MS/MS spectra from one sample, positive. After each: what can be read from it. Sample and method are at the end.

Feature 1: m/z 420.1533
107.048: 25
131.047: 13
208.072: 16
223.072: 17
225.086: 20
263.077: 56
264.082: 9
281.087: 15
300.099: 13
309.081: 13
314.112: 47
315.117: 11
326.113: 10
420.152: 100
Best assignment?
Formula only (level 4): C21H20F3N3O3, [M+H]+. It comes off at 5.9 min.
Fragment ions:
m/z 420.152 precursor
m/z 225.086 C8H12F3N2O2+
m/z 223.072 C13H10F3+
m/z 208.072 C9H10N3O3+

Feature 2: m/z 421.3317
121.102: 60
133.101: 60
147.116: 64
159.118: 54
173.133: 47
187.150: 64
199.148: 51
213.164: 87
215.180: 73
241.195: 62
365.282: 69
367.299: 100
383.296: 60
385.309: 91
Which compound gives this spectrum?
The ion is C26H45O4+. Class: Steroids and steroid derivatives. It comes off at 6.0 min.
Fragment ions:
m/z 385.309 C26H41O2+ loss of 2 H2O
m/z 367.299 C26H39O+ loss of 3 H2O
m/z 215.180 C16H23+
m/z 213.164 C16H21+
m/z 199.148 C15H19+
m/z 187.150 C14H19+
m/z 173.133 C13H17+
m/z 159.118 C12H15+
m/z 147.116 C11H15+
m/z 133.101 C10H13+
m/z 121.102 C9H13+

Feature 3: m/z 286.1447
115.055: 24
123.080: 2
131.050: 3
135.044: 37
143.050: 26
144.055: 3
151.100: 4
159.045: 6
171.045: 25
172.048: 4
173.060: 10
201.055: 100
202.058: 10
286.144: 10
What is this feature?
C17H19NO3, seen as [M+H]+. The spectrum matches Piperine, O=C(C=CC=Cc1ccc2c(c1)OCO2)N1CCCCC1 (MSI level 2). Compound class: Alkaloids and derivatives. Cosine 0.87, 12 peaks. It comes off at 6.0 min.
Fragment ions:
m/z 286.144 precursor
m/z 201.055 C12H9O3+ loss of C5H11N
m/z 173.060 C11H9O2+
m/z 171.045 C11H7O2+
m/z 159.045 C10H7O2+
m/z 143.050 C10H7O+
m/z 135.044 C8H7O2+
m/z 131.050 C9H7O+
m/z 115.055 C9H7+

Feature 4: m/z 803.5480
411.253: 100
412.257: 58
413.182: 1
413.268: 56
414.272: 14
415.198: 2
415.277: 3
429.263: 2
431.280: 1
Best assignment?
The ion is C48H76NaO8+. Class: Steroids and steroid derivatives. It comes off at 6.2 min.

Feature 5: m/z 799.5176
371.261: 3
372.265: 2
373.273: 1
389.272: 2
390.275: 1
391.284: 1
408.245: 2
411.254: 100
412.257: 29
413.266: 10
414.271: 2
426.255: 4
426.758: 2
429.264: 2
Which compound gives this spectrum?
The ion is C48H72NaO8+. Class: Steroids and steroid derivatives. It comes off at 6.2 min.

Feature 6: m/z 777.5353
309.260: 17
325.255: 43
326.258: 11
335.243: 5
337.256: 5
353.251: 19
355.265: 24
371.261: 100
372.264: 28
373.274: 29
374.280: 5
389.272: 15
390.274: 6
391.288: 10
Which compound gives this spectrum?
The ion is C48H73O8+. Class: Steroids and steroid derivatives. It comes off at 6.2 min.
Fragment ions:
m/z 391.288 C24H39O4+
m/z 389.272 C24H37O4+
m/z 373.274 C24H37O3+
m/z 371.261 C24H35O3+
m/z 355.265 C24H35O2+
m/z 353.251 C24H33O2+
m/z 337.256 C17H37O6+
m/z 335.243 C17H35O6+
m/z 325.255 C23H33O+
m/z 309.260 C23H33+

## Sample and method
Sample origin: Homo sapiens
Mass spectrometer: maXis
Extract: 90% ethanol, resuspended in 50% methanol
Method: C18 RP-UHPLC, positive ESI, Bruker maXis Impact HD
Material: feces (swab extract)
Data set: feeding study
